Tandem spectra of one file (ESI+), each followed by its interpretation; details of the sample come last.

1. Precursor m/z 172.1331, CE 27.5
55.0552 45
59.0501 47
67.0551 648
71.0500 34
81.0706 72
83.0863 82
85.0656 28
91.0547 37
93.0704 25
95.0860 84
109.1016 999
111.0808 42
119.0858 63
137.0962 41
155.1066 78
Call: Ion formula C9H18NO2+; adduct and structure open.
Peaks: 155.1066 C9H15O2+ (NH3 lost); 137.0962 C9H13O+ (H2O + NH3 lost); 119.0858 C9H11+ (2 H2O + NH3 lost); 111.0808 C7H11O+ (C2H7NO lost); 109.1016 C8H13+ (CH5NO2 lost); 95.0860 C7H11+ (C2H7NO2 lost); 83.0863 C6H11+ (C3H7NO2 lost); 81.0706 C6H9+ (C3H9NO2 lost); 67.0551 C5H7+ (C4H11NO2 lost); 59.0501 C3H7O+ (C6H11NO lost); 55.0552 C4H7+ (C5H11NO2 lost)

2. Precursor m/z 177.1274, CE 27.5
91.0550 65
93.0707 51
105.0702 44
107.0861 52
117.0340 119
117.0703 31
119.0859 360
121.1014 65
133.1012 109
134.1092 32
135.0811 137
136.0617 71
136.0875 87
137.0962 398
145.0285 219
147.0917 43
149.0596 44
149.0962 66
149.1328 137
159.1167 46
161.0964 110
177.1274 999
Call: Ion formula C12H17O+; adduct and structure open.
Peaks: 177.1274 C12H17O+ precursor; 161.0964 C11H13O+ (CH4 lost); 159.1167 C12H15+ (H2O lost); 149.1328 C11H17+ (CO lost); 149.0962 C10H13O+ (C2H4 lost); 137.0962 C9H13O+ (C3H4 lost); 136.0875 C9H12O+•; 135.0811 C9H11O+ (C3H6 lost); 133.1012 C10H13+ (C2H4O lost); 121.1014 C9H13+ (C3H4O lost); 119.0859 C9H11+ (C3H6O lost); 117.0703 C9H9+ (C3H8O lost); 107.0861 C8H11+ (C4H6O lost); 105.0702 C8H9+ (C4H8O lost); 93.0707 C7H9+ (C5H8O lost); 91.0550 C7H7+ (C5H10O lost)

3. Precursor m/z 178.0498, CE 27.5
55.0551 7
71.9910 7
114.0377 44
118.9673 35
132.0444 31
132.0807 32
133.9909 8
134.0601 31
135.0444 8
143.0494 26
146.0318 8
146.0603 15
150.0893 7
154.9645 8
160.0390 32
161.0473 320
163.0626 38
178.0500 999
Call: C9H8NO3+; most likely C9H7NO3 as [M+H]+. No structure assigned.
Peaks: 178.0500 C9H8NO3+ precursor; 161.0473 C9H7NO2+•; 160.0390 C9H6NO2+ (H2O lost); 134.0601 C8H8NO+ (CO2 lost); 132.0444 C8H6NO+ (CH2O2 lost)

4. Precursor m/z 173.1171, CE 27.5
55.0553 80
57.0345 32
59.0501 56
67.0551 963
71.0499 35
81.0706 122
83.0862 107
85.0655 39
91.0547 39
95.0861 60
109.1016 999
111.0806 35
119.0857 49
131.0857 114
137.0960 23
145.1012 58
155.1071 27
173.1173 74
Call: C9H17O3+; most likely C9H16O3 as [M+H]+. No structure assigned.
Ranked candidates for C9H16O3 [M+H]+: FA 9:1+1O, O=CCCCCCCCC(=O)O (14%); other (86%)
Peaks: 173.1173 C9H17O3+ precursor; 119.0857 C9H11+ (3 H2O lost); 109.1016 C8H13+ (CH2O2 + H2O lost); 95.0861 C7H11+ (C2H6O3 lost); 83.0862 C6H11+ (C3H6O3 lost); 81.0706 C6H9+ (C3H8O3 lost); 67.0551 C5H7+ (C4H10O3 lost); 59.0501 C3H7O+ (C6H10O2 lost); 55.0553 C4H7+ (C5H10O3 lost)

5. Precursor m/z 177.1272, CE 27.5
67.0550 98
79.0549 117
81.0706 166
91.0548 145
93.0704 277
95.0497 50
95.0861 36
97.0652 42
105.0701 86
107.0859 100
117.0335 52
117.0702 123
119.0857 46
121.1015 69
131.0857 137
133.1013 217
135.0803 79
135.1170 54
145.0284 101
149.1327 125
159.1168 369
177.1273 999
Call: Ion formula C12H17O+; adduct and structure open.
Peaks: 177.1273 C12H17O+ precursor; 159.1168 C12H15+ (H2O lost); 149.1327 C11H17+ (CO lost); 135.1170 C10H15+ (C2H2O lost); 135.0803 C9H11O+ (C3H6 lost); 133.1013 C10H13+ (C2H4O lost); 131.0857 C10H11+ (C2H6O lost); 121.1015 C9H13+ (C3H4O lost); 119.0857 C9H11+ (C3H6O lost); 117.0702 C9H9+ (C3H8O lost); 107.0859 C8H11+ (C4H6O lost); 105.0701 C8H9+ (C4H8O lost); 97.0652 C6H9O+ (C6H8 lost); 95.0861 C7H11+ (C5H6O lost); 95.0497 C6H7O+ (C6H10 lost); 93.0704 C7H9+ (C5H8O lost); 91.0548 C7H7+ (C5H10O lost); 81.0706 C6H9+ (C6H8O lost); 79.0549 C6H7+ (C6H10O lost); 67.0550 C5H7+ (C7H10O lost)

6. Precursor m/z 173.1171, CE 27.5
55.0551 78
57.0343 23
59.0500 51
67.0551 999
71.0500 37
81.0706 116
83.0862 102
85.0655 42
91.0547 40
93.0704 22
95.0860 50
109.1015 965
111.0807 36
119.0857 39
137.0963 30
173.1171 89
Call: C9H17O3+; most likely C9H16O3 as [M+H]+. No structure assigned.
Ranked candidates for C9H16O3 [M+H]+: FA 9:1+1O, O=CCCCCCCCC(=O)O (14%); other (86%)
Peaks: 173.1171 C9H17O3+ precursor; 109.1015 C8H13+ (CH2O2 + H2O lost); 95.0860 C7H11+ (C2H6O3 lost); 91.0547 C7H7+ (C2H10O3 lost); 85.0655 C5H9O+ (C4H8O2 lost); 83.0862 C6H11+ (C3H6O3 lost); 81.0706 C6H9+ (C3H8O3 lost); 67.0551 C5H7+ (C4H10O3 lost); 59.0500 C3H7O+ (C6H10O2 lost); 55.0551 C4H7+ (C5H10O3 lost)

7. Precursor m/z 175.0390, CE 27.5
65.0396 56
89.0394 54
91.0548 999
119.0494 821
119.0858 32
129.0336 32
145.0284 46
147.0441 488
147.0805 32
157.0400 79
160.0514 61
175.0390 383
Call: Ion formula C10H7O3+; adduct and structure open.
Peaks: 175.0390 C10H7O3+ precursor; 147.0441 C9H7O2+ (CO lost); 145.0284 C9H5O2+ (CH2O lost); 119.0494 C8H7O+ (C2O2 lost); 91.0548 C7H7+ (C3O3 lost); 89.0394 C7H5+ (C3H2O3 lost)

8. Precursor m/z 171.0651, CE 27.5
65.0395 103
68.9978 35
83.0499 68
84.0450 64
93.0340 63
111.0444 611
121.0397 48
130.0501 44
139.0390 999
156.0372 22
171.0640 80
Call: C8H11O4+; most likely C8H10O4 as [M+H]+. No structure assigned.
Peaks: 171.0640 C8H11O4+ precursor; 139.0390 C7H7O3+ (CH4O lost); 111.0444 C6H7O2+ (C2H4O2 lost); 93.0340 C6H5O+ (C2H6O3 lost); 83.0499 C5H7O+ (C3H4O3 lost); 65.0395 C5H5+ (C3H6O4 lost)

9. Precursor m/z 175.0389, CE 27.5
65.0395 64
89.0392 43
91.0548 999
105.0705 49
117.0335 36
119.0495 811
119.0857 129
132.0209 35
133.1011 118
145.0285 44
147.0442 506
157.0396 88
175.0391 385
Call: Ion formula C10H7O3+; adduct and structure open.
Peaks: 175.0391 C10H7O3+ precursor; 147.0442 C9H7O2+ (CO lost); 145.0285 C9H5O2+ (CH2O lost); 119.0495 C8H7O+ (C2O2 lost); 91.0548 C7H7+ (C3O3 lost); 89.0392 C7H5+ (C3H2O3 lost)

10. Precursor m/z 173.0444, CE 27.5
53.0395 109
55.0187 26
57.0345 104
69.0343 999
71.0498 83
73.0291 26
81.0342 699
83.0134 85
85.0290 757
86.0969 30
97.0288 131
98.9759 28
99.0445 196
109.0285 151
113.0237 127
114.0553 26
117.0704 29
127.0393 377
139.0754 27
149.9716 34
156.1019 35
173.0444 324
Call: Ion formula C7H9O5+; adduct and structure open.
Peaks: 173.0444 C7H9O5+ precursor; 127.0393 C6H7O3+ (CH2O2 lost); 113.0237 C5H5O3+ (C2H4O2 lost); 109.0285 C6H5O2+ (CH2O2 + H2O lost); 99.0445 C5H7O2+ (C2H2O3 lost); 97.0288 C5H5O2+ (C2H4O3 lost); 85.0290 C4H5O2+ (C3H4O3 lost); 83.0134 C4H3O2+ (C3H6O3 lost); 81.0342 C5H5O+ (C2H4O4 lost); 71.0498 C4H7O+ (C3H2O4 lost); 69.0343 C4H5O+ (C3H4O4 lost); 57.0345 C3H5O+ (C4H4O4 lost); 53.0395 C4H5+ (C3H4O5 lost)

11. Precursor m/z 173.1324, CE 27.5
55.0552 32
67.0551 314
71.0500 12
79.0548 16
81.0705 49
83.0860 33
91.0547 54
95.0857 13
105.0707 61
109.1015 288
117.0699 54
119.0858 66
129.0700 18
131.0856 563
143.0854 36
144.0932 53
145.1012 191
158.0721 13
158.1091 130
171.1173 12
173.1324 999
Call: Ion formula C13H17+; adduct and structure open.
Ranked candidates: 1,1,6-Trimethyl-1,2-dihydronaphthalene, Cc1ccc2c(c1)C=CCC2(C)C as [M+H]+ (19%); 4,6,7-trimethyl-1,2,3,4-tetrahydronaphthalen-1-ol, Cc1cc2c(cc1C)C(O)CCC2C as [M+H-H2O]+ (9%); 2,2,4,7-tetramethyl-1,3-dihydroinden-1-ol, Cc1ccc(C)c2c1CC(C)(C)C2O as [M+H-H2O]+ (5%); other (67%)
Peaks: 173.1324 C13H17+ precursor; 158.1091 C12H14+•; 145.1012 C11H13+ (C2H4 lost); 143.0854 C11H11+ (C2H6 lost); 131.0856 C10H11+ (C3H6 lost); 119.0858 C9H11+ (C4H6 lost); 117.0699 C9H9+ (C4H8 lost); 109.1015 C8H13+ (C5H4 lost); 105.0707 C8H9+ (C5H8 lost); 91.0547 C7H7+ (C6H10 lost); 83.0860 C6H11+ (C7H6 lost); 81.0705 C6H9+ (C7H8 lost); 67.0551 C5H7+ (C8H10 lost); 55.0552 C4H7+ (C9H10 lost)

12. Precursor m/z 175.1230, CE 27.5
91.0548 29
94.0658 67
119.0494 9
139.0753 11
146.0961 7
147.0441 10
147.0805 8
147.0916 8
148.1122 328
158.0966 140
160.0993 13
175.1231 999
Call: C11H15N2+; most likely C11H14N2 as [M+H]+. No structure assigned.
Peaks: 175.1231 C11H15N2+ precursor; 158.0966 C11H12N+ (NH3 lost); 148.1122 C10H14N+ (HCN lost); 94.0658 C6H8N+ (C5H7N lost); 91.0548 C7H7+ (C4H8N2 lost)

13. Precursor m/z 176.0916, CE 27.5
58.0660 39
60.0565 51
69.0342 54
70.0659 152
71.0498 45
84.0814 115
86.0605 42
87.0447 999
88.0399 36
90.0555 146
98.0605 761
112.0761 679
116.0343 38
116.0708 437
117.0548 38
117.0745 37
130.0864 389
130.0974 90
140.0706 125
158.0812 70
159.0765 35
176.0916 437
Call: C7H14NO4+; most likely C7H13NO4 as [M+H]+. No structure assigned. Likely class: Carboxylic acids and derivatives.
Ranked candidates for C7H13NO4 [M+H]+: Spermidic acid, O=C(O)CCCNCCC(=O)O (48%); other (52%)
Peaks: 176.0916 C7H14NO4+ precursor; 158.0812 C7H12NO3+ (H2O lost); 140.0706 C7H10NO2+ (2 H2O lost); 130.0864 C6H12NO2+ (CH2O2 lost); 116.0708 C5H10NO2+ (C2H4O2 lost); 112.0761 C6H10NO+ (CH2O2 + H2O lost); 98.0605 C5H8NO+ (C2H6O3 lost); 90.0555 C3H8NO2+ (C4H6O2 lost); 87.0447 C4H7O2+ (C3H7NO2 lost); 86.0605 C4H8NO+ (C3H6O3 lost); 84.0814 C5H10N+ (C2H4O4 lost); 71.0498 C4H7O+ (C3H7NO3 lost); 70.0659 C4H8N+ (C3H6O4 lost); 69.0342 C4H5O+ (C3H9NO3 lost)

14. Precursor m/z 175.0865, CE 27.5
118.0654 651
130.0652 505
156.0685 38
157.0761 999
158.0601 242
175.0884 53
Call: C10H11N2O+; most likely C10H10N2O as [M+H]+. No structure assigned.
Ranked candidates for C10H10N2O [M+H]+: 2-amino-1-(1H-indol-3-yl)ethanone, NCC(=O)c1c[nH]c2ccccc12 (33%); other (67%)
Peaks: 175.0884 C10H11N2O+ precursor; 158.0601 C10H8NO+ (NH3 lost); 157.0761 C10H9N2+ (H2O lost); 130.0652 C9H8N+ (CH3NO lost); 118.0654 C8H8N+ (C2H3NO lost)

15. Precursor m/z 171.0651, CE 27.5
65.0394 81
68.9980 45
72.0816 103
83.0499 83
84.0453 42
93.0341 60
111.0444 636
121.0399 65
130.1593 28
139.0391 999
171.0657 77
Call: C8H11O4+; most likely C8H10O4 as [M+H]+. No structure assigned.
Peaks: 171.0657 C8H11O4+ precursor; 139.0391 C7H7O3+ (CH4O lost); 111.0444 C6H7O2+ (C2H4O2 lost); 93.0341 C6H5O+ (C2H6O3 lost); 83.0499 C5H7O+ (C3H4O3 lost); 68.9980 C3HO2+ (C5H10O2 lost); 65.0394 C5H5+ (C3H6O4 lost)

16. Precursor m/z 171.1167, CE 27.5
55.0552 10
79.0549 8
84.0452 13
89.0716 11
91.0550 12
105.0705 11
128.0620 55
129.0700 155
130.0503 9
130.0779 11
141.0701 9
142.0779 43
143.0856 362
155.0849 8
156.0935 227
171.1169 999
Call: Ion formula C13H15+; adduct and structure open.
Peaks: 171.1169 C13H15+ precursor; 156.0935 C12H12+•; 143.0856 C11H11+ (C2H4 lost); 142.0779 C11H10+•; 129.0700 C10H9+ (C3H6 lost); 128.0620 C10H8+•

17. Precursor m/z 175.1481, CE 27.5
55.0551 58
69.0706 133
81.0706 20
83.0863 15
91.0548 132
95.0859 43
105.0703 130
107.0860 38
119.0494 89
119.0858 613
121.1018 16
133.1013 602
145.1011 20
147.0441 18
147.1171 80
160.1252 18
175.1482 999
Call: Ion formula C13H19+; adduct and structure open.
Peaks: 175.1482 C13H19+ precursor; 147.1171 C11H15+ (C2H4 lost); 133.1013 C10H13+ (C3H6 lost); 119.0858 C9H11+ (C4H8 lost); 107.0860 C8H11+ (C5H8 lost); 105.0703 C8H9+ (C5H10 lost); 95.0859 C7H11+ (C6H8 lost); 91.0548 C7H7+ (C6H12 lost); 69.0706 C5H9+ (C8H10 lost); 55.0551 C4H7+ (C9H12 lost)

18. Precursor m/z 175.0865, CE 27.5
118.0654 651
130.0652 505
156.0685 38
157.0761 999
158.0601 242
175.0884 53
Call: C10H11N2O+; most likely C10H10N2O as [M+H]+. No structure assigned.
Ranked candidates for C10H10N2O [M+H]+: 2-amino-1-(1H-indol-3-yl)ethanone, NCC(=O)c1c[nH]c2ccccc12 (33%); other (67%)
Peaks: 175.0884 C10H11N2O+ precursor; 158.0601 C10H8NO+ (NH3 lost); 157.0761 C10H9N2+ (H2O lost); 130.0652 C9H8N+ (CH3NO lost); 118.0654 C8H8N+ (C2H3NO lost)

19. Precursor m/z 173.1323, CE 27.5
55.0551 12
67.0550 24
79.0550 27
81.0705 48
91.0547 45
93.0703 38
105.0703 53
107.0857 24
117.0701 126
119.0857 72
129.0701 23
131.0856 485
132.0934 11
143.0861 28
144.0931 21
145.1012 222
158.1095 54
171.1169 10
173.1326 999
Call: Ion formula C13H17+; adduct and structure open.
Peaks: 173.1326 C13H17+ precursor; 158.1095 C12H14+•; 145.1012 C11H13+ (C2H4 lost); 143.0861 C11H11+ (C2H6 lost); 131.0856 C10H11+ (C3H6 lost); 129.0701 C10H9+ (C3H8 lost); 119.0857 C9H11+ (C4H6 lost); 117.0701 C9H9+ (C4H8 lost); 107.0857 C8H11+ (C5H6 lost); 105.0703 C8H9+ (C5H8 lost); 93.0703 C7H9+ (C6H8 lost); 91.0547 C7H7+ (C6H10 lost); 81.0705 C6H9+ (C7H8 lost); 79.0550 C6H7+ (C7H10 lost); 67.0550 C5H7+ (C8H10 lost)

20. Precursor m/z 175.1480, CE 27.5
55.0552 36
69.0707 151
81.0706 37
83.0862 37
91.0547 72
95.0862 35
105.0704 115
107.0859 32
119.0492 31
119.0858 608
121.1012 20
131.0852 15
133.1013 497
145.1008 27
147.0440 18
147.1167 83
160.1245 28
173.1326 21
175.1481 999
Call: Ion formula C13H19+; adduct and structure open.
Ranked candidates for C13H20O [M+H-H2O]+: 2,5,5-trimethyl-1,3,6,7-tetrahydronaphthalen-2-ol, CC1(O)CC=C2C(=CCCC2(C)C)C1 (12%); CC1=CC2=CC(O)CC(C)(C)C2CC1 (in silico) (3%); other (85%)
Peaks: 175.1481 C13H19+ precursor; 147.1167 C11H15+ (C2H4 lost); 145.1008 C11H13+ (C2H6 lost); 133.1013 C10H13+ (C3H6 lost); 119.0858 C9H11+ (C4H8 lost); 107.0859 C8H11+ (C5H8 lost); 105.0704 C8H9+ (C5H10 lost); 95.0862 C7H11+ (C6H8 lost); 91.0547 C7H7+ (C6H12 lost); 83.0862 C6H11+ (C7H8 lost); 81.0706 C6H9+ (C7H10 lost); 69.0707 C5H9+ (C8H10 lost); 55.0552 C4H7+ (C9H12 lost)

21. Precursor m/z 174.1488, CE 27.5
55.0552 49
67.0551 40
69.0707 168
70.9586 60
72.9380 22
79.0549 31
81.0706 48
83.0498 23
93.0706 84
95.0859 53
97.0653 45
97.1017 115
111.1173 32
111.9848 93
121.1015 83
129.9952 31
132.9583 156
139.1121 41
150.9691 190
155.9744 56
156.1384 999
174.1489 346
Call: C9H20NO2+; most likely C9H19NO2 as [M+H]+. No structure assigned.
Ranked candidates for C9H19NO2 [M+H]+: 9-aminononanoic acid, NCCCCCCCCC(=O)O (49%); other (51%)
Peaks: 174.1489 C9H20NO2+ precursor; 156.1384 C9H18NO+ (H2O lost); 139.1121 C9H15O+ (H2O + NH3 lost); 121.1015 C9H13+ (2 H2O + NH3 lost); 97.1017 C7H13+ (C2H7NO2 lost); 97.0653 C6H9O+ (C3H11NO lost); 95.0859 C7H11+ (C2H9NO2 lost); 93.0706 C7H9+ (C2H11NO2 lost); 81.0706 C6H9+ (C3H11NO2 lost); 69.0707 C5H9+ (C4H11NO2 lost); 67.0551 C5H7+ (C4H13NO2 lost); 55.0552 C4H7+ (C5H13NO2 lost)

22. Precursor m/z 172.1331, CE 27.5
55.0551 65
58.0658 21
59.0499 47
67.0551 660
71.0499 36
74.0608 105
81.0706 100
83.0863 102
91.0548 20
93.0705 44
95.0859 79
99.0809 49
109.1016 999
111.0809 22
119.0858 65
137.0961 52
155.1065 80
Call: Ion formula C9H18NO2+; adduct and structure open.
Peaks: 155.1065 C9H15O2+ (NH3 lost); 137.0961 C9H13O+ (H2O + NH3 lost); 119.0858 C9H11+ (2 H2O + NH3 lost); 109.1016 C8H13+ (CH5NO2 lost); 99.0809 C6H11O+ (C3H7NO lost); 95.0859 C7H11+ (C2H7NO2 lost); 93.0705 C7H9+ (C2H9NO2 lost); 83.0863 C6H11+ (C3H7NO2 lost); 81.0706 C6H9+ (C3H9NO2 lost); 67.0551 C5H7+ (C4H11NO2 lost); 59.0499 C3H7O+ (C6H11NO lost); 55.0551 C4H7+ (C5H11NO2 lost)

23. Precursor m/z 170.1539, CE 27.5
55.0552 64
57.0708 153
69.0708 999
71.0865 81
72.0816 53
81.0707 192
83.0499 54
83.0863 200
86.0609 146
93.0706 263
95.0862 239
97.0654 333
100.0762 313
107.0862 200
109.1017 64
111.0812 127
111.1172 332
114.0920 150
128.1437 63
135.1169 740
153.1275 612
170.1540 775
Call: Ion formula C10H20NO+; adduct and structure open.
Peaks: 170.1540 C10H20NO+ precursor; 153.1275 C10H17O+ (NH3 lost); 135.1169 C10H15+ (H2O + NH3 lost); 128.1437 C8H18N+ (C2H2O lost); 114.0920 C6H12NO+ (C4H8 lost); 111.1172 C8H15+ (C2H5NO lost); 111.0812 C7H11O+ (C3H9N lost); 109.1017 C8H13+ (C2H7NO lost); 107.0862 C8H11+ (C2H9NO lost); 100.0762 C5H10NO+ (C5H10 lost); 97.0654 C6H9O+ (C4H11N lost); 95.0862 C7H11+ (C3H9NO lost); 93.0706 C7H9+ (C3H11NO lost); 86.0609 C4H8NO+ (C6H12 lost); 83.0863 C6H11+ (C4H9NO lost); 83.0499 C5H7O+ (C5H13N lost); 81.0707 C6H9+ (C4H11NO lost); 72.0816 C4H10N+ (C6H10O lost); 71.0865 C5H11+ (C5H9NO lost); 69.0708 C5H9+ (C5H11NO lost); 57.0708 C4H9+ (C6H11NO lost); 55.0552 C4H7+ (C6H13NO lost)

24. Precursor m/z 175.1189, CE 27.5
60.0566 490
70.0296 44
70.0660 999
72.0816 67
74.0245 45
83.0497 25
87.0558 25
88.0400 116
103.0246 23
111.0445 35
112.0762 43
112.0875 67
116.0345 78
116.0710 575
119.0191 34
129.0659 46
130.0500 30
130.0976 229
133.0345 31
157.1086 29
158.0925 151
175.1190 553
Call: [M+H]+ of Arginine (C6H14N4O2); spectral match. N=C(N)NCCCC(N)C(=O)O. Class: Organic acids and derivatives / Carboxylic acids and derivatives. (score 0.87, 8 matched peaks).
Peaks: 175.1190 C6H15N4O2+ precursor; 158.0925 C6H12N3O2+ (NH3 lost); 157.1086 C6H13N4O+ (H2O lost); 130.0976 C5H12N3O+ (CH3NO lost); 116.0710 C5H10NO2+ from *CCCC(N)C(=O)O; 112.0875 C5H10N3+ (CH5NO2 lost); 72.0816 C4H10N+ (C2H5N3O2 lost); 70.0660 C4H8N+ (C2H7N3O2 lost)

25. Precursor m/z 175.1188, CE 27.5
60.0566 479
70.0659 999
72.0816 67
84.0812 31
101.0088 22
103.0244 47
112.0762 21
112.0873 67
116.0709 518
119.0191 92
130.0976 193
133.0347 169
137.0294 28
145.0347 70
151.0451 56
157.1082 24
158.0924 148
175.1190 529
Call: [M+H]+ of Arginine (C6H14N4O2); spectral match. N=C(N)NCCCC(N)C(=O)O. Class: Organic acids and derivatives / Carboxylic acids and derivatives. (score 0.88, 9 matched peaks).
Peaks: 175.1190 C6H15N4O2+ precursor; 158.0924 C6H12N3O2+ (NH3 lost); 157.1082 C6H13N4O+ (H2O lost); 130.0976 C5H12N3O+ (CH3NO lost); 116.0709 C5H10NO2+ from *CCCC(N)C(=O)O; 112.0873 C5H10N3+ (CH5NO2 lost); 72.0816 C4H10N+ (C2H5N3O2 lost); 70.0659 C4H8N+ (C2H7N3O2 lost)

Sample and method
Study organism: Coptis chinensis
Mass spectrometer: Q Exactive
Project: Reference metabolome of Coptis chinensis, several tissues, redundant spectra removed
